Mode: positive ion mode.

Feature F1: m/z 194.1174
58.0659	14	C3H8N+ (loss of C8H8O2)
78.0764	2
135.0441	50	C8H7O2+ (loss of C3H9N)
136.0479	3
194.1172	100	C11H16NO2+ (precursor)
Interpretation: C11H16NO2+; most likely C11H15NO2 as [M+H]+. No structure assigned. Observed at 537 s.
Ranked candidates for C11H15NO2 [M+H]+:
1,3-Benzodioxolylbutanamine, CCC(N)Cc1ccc2c(c1)OCO2 (0.24)
3-[[ethyl(methyl)amino]methyl]benzoic acid, CCN(C)Cc1cccc(C(=O)O)c1 (0.05)
CNC(C)Cc1cccc(C(=O)O)c1 (in silico) (0.03)
none of these (0.68)

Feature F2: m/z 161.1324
78.9128	5
81.0706	13	C6H9+ (loss of C6H8)
91.0550	7	C7H7+ (loss of C5H10)
105.0704	39	C8H9+ (loss of C4H8)
111.9685	20
119.0859	56	C9H11+ (loss of C3H6)
119.9573	8
120.0892	7
129.9788	11
133.1013	17	C10H13+ (loss of C2H4)
161.1324	100	C12H17+ (precursor)
Interpretation: Ion formula C12H17+; adduct and structure open. Observed at 443 s.
Ranked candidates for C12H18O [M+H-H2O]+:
CC1(C)C2CC=C(C3(O)CC3)C1C2 (0.11)
2-ethenyl-6-ethylidenebicyclo[2.2.2]octan-2-ol, C=CC1(O)CC2CCC1C(=CC)C2 (0.08)
none of these (0.81)

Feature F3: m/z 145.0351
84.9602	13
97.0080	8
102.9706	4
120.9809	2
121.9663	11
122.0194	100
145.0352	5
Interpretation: No confident match or formula. Observed at 733 s.

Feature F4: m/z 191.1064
95.0859	7	C7H11+ (loss of C5H4O2)
107.0858	11	C8H11+ (loss of C4H4O2)
121.0652	13	C8H9O+ (loss of C4H6O)
135.1164	13	C10H15+ (loss of C2O2)
149.0235	8
163.0749	11	C10H11O2+ (loss of C2H4)
163.1114	10	C11H15O+ (loss of CO)
176.0830	8	C11H12O2+•
191.1067	100	C12H15O2+ (precursor)
Interpretation: Ion formula C12H15O2+; adduct and structure open. Observed at 474 s.

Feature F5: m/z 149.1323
53.0280	10
58.0609	12
65.0392	19	C5H5+ (loss of C6H12)
67.9355	29
69.0702	15	C5H9+ (loss of C6H8)
79.0549	14	C6H7+ (loss of C5H10)
80.0491	13
80.9481	15
81.0705	29	C6H9+ (loss of C5H8)
93.0704	81	C7H9+ (loss of C4H8)
95.0862	16	C7H11+ (loss of C4H6)
105.0341	16
107.0857	41	C8H11+ (loss of C3H6)
121.0288	61
121.1016	24	C9H13+ (loss of C2H4)
126.9722	35
140.9509	19
149.1321	100	C11H17+ (precursor)
Interpretation: Ion formula C11H17+; adduct and structure open. Observed at 477 s.

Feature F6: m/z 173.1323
57.0706	3
90.9034	3
91.0547	2
131.0855	100	C10H11+ (loss of C3H6)
131.9297	3
132.0890	4
149.9405	11
173.1324	89	C13H17+ (precursor)
Interpretation: Ion formula C13H17+; adduct and structure open. Observed at 413 s.

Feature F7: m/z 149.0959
65.0141	4
67.0548	6	C5H7+ (loss of C5H6O)
67.9352	7
79.0549	14	C6H7+ (loss of C4H6O)
81.0704	21	C6H9+ (loss of C4H4O)
91.0549	6	C7H7+ (loss of C3H6O)
93.0704	42	C7H9+ (loss of C3H4O)
105.0703	5	C8H9+ (loss of C2H4O)
107.0859	33	C8H11+ (loss of C2H2O)
110.8732	5
121.0286	27
121.1010	29	C9H13+ (loss of CO)
126.9721	11
130.0286	6
140.9621	5
144.9827	5
145.9423	5
149.0962	100	C10H13O+ (precursor)
Interpretation: Ion formula C10H13O+; adduct and structure open. Observed at 419 s.

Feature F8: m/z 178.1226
58.0659	22	C3H8N+ (loss of C8H8O)
88.0219	9
90.9479	5
91.0546	16	C7H7+ (loss of C4H9NO)
98.1332	5
114.9486	5
119.0493	51	C8H7O+ (loss of C3H9N)
128.9509	8
131.9744	6
155.9334	6
155.9746	24
178.1223	100	C11H16NO+ (precursor)
Interpretation: Ion formula C11H16NO+; adduct and structure open. Observed at 521 s.
Ranked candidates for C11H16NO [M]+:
(2-formylphenyl)methyl-trimethylazanium, C[N+](C)(C)Cc1ccccc1C=O (0.28)
trimethyl(phenacyl)azanium, C[N+](C)(C)CC(=O)c1ccccc1 (0.17)
(3-formylphenyl)methyl-trimethylazanium, C[N+](C)(C)Cc1cccc(C=O)c1 (0.11)
(4-formylphenyl)methyl-trimethylazanium, C[N+](C)(C)Cc1ccc(C=O)cc1 (0.07)
none of these (0.37)

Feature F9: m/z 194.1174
58.0183	2
58.0659	16	C3H8N+ (loss of C8H8O2)
68.9215	2
68.9267	2
79.0904	2
84.9601	10
84.9648	2
107.0500	2	C7H7O+ (loss of C4H9NO)
116.8613	2
135.0440	53	C8H7O2+ (loss of C3H9N)
136.0473	3
188.9245	14
194.1174	100	C11H16NO2+ (precursor)
Interpretation: Ion formula C11H16NO2+; adduct and structure open. Observed at 738 s.
Ranked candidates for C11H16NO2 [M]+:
(4-carboxyphenyl)methyl-trimethylazanium, C[N+](C)(C)Cc1ccc(C(=O)O)cc1 (0.40)
(3-carboxyphenyl)methyl-trimethylazanium, C[N+](C)(C)Cc1cccc(C(=O)O)c1 (0.05)
none of these (0.55)

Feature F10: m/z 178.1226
55.9352	4
58.0659	17	C3H8N+ (loss of C8H8O)
72.9377	9
88.0215	5
91.0545	13	C7H7+ (loss of C4H9NO)
113.9638	9
119.0492	51	C8H7O+ (loss of C3H9N)
128.9508	12
131.9741	8
146.9612	11
155.9330	6
155.9745	19
178.1223	100	C11H16NO+ (precursor)
Interpretation: Ion formula C11H16NO+; adduct and structure open. Observed at 491 s.
Ranked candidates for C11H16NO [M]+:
(2-formylphenyl)methyl-trimethylazanium, C[N+](C)(C)Cc1ccccc1C=O (0.28)
trimethyl(phenacyl)azanium, C[N+](C)(C)CC(=O)c1ccccc1 (0.17)
(3-formylphenyl)methyl-trimethylazanium, C[N+](C)(C)Cc1cccc(C=O)c1 (0.11)
(4-formylphenyl)methyl-trimethylazanium, C[N+](C)(C)Cc1ccc(C=O)cc1 (0.07)
none of these (0.37)

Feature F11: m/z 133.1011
64.9281	4
86.0969	7
89.0025	36
91.0547	28	C7H7+ (loss of C3H6)
92.9007	14
93.0703	5	C7H9+ (loss of C3H4)
97.0098	4
98.0075	27
105.0702	91	C8H9+ (loss of C2H4)
116.9715	4
117.9598	13
131.0856	11
133.1012	100	C10H13+ (precursor)
Interpretation: Ion formula C10H13+; adduct and structure open. Observed at 447 s.

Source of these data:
Organism or sample type: Rattus norvegicus
Acquired on: Q Exactive
Preparation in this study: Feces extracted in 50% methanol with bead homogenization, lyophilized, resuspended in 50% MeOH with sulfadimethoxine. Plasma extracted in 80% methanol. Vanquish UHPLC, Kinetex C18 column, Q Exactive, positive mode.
Time: time point 2
Strain: Sprague Dawley
Latitude and longitude as deposited: 42.06 N, 87.67 W
Treatment: control diet
Extract: methanol-water methanol-water (1:1)
Material: feces
Method: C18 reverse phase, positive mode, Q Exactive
Data set: ONR Primary - Stool and Plasma
MassIVE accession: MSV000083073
